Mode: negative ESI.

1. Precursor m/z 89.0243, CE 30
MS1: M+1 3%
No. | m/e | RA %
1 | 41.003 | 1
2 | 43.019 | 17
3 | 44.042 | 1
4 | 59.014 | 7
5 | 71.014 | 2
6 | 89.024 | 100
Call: The ion is C3H5O3-. Estimated probability 1.00. Observed at 446 s.
Annotated peaks: 41.003 = C2HO- (loss of CH4O2) | 43.019 = C2H3O- (loss of CH2O2) | 59.014 = C2H3O2- (loss of CH2O) | 71.014 = C3H3O2- (loss of H2O) | 89.024 = precursor

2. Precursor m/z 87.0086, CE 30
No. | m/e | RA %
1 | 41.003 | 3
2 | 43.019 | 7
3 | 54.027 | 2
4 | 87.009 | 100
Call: The ion is C3H3O3-. Estimated probability 1.00. Observed at 454 s.
Annotated peaks: 41.003 = C2HO- (loss of CH2O2) | 43.019 = C2H3O- (loss of CO2) | 87.009 = precursor

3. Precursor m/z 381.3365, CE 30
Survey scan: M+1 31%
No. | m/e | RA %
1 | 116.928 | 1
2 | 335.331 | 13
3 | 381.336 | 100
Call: The ion is C24H45O3-. Class: Fatty Acyls. Estimated probability 0.99. Observed at 441 s.
Annotated peaks: 335.331 = C23H43O- (loss of CH2O2) | 381.336 = precursor

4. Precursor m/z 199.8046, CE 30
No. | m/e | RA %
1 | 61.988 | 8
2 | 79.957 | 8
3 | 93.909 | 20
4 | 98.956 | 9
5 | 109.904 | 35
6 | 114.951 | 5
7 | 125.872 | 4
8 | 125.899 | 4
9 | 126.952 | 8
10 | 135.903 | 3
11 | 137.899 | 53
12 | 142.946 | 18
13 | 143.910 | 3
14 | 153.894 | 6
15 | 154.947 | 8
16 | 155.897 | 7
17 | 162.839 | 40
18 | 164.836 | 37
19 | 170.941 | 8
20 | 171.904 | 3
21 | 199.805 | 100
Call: No annotation. Observed at 459 s.

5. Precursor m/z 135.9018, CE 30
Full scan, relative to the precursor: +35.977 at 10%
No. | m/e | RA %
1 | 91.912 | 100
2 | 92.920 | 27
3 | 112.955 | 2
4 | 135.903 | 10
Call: Unassigned. Observed at 456 s.

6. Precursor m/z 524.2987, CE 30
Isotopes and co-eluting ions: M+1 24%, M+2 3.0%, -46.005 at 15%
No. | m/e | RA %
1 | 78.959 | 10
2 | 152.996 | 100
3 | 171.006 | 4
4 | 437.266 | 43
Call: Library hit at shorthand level: LPS 18:0 | C24H48NO9P | [M-H]-. Class: lysophosphatidylserine. Observed at 458 s.
Annotated peaks: 78.959 = O3P- | 152.996 = C3H6O5P- | 171.006 = C3H8O6P- | 437.266 = C21H42O7P- (loss of C3H5NO2)

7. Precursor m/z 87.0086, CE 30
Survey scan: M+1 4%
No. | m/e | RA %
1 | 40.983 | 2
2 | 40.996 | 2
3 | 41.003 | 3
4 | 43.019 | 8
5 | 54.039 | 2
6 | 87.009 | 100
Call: The ion is C3H3O3-. Estimated probability 1.00. Observed at 459 s.
Annotated peaks: 41.003 = C2HO- (loss of CH2O2) | 43.019 = C2H3O- (loss of CO2) | 87.009 = precursor

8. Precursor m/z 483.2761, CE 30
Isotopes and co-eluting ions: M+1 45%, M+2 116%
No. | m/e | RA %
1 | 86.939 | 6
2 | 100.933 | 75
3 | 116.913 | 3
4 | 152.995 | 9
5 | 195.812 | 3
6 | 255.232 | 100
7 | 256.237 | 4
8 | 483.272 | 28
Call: Unknown. Observed at 442 s.

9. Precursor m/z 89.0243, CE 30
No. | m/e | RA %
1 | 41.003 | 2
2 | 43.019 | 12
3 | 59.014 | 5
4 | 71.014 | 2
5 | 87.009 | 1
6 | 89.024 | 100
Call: The ion is C3H5O3-. Estimated probability 1.00. Observed at 451 s.
Annotated peaks: 41.003 = C2HO- (loss of CH4O2) | 43.019 = C2H3O- (loss of CH2O2) | 59.014 = C2H3O2- (loss of CH2O) | 71.014 = C3H3O2- (loss of H2O) | 89.024 = precursor

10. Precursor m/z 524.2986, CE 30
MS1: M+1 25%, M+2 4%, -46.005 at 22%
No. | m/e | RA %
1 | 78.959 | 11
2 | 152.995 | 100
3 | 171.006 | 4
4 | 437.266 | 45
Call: Lipid LPS 18:0 (C24H48NO9P, [M-H]-), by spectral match. Branching and the place of the chain on the backbone are not determined. Belongs to lysophosphatidylserine. Observed at 450 s.
Annotated peaks: 78.959 = O3P- | 152.995 = C3H6O5P- | 171.006 = C3H8O6P- | 437.266 = C21H42O7P- (loss of C3H5NO2)

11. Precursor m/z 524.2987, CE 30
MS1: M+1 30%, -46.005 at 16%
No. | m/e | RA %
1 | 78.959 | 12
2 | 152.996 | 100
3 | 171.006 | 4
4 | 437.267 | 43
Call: LPS 18:0, C24H48NO9P, [M-H]- (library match). (lysophosphatidylserine). Observed at 454 s.
Annotated peaks: 78.959 = O3P- | 152.996 = C3H6O5P- | 171.006 = C3H8O6P- | 437.267 = C21H42O7P- (loss of C3H5NO2)

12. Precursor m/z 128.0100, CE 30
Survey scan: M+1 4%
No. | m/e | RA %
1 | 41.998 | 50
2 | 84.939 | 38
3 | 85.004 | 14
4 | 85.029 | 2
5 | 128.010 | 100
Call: The ion is C3H2N3O3-. Estimated probability 1.00. Observed at 442 s.
Annotated peaks: 41.998 = CNO- (loss of C2H2N2O2) | 85.004 = C2HN2O2- (loss of HNCO) | 128.010 = precursor

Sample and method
Organism or sample type: Mus musculus
Instrument: Thermo Orbitrap Exploris 120
Sample: time: 8 weeks; treatment: sodium fluoride (gavage); strain: C57BL/6J; material: ileal contents; dose: 24 mg/kg; extract: 80% methanol-water
Project: High fluoride exposure disrupts the intestinal microbiota and induces intestinal barrier damage
Repository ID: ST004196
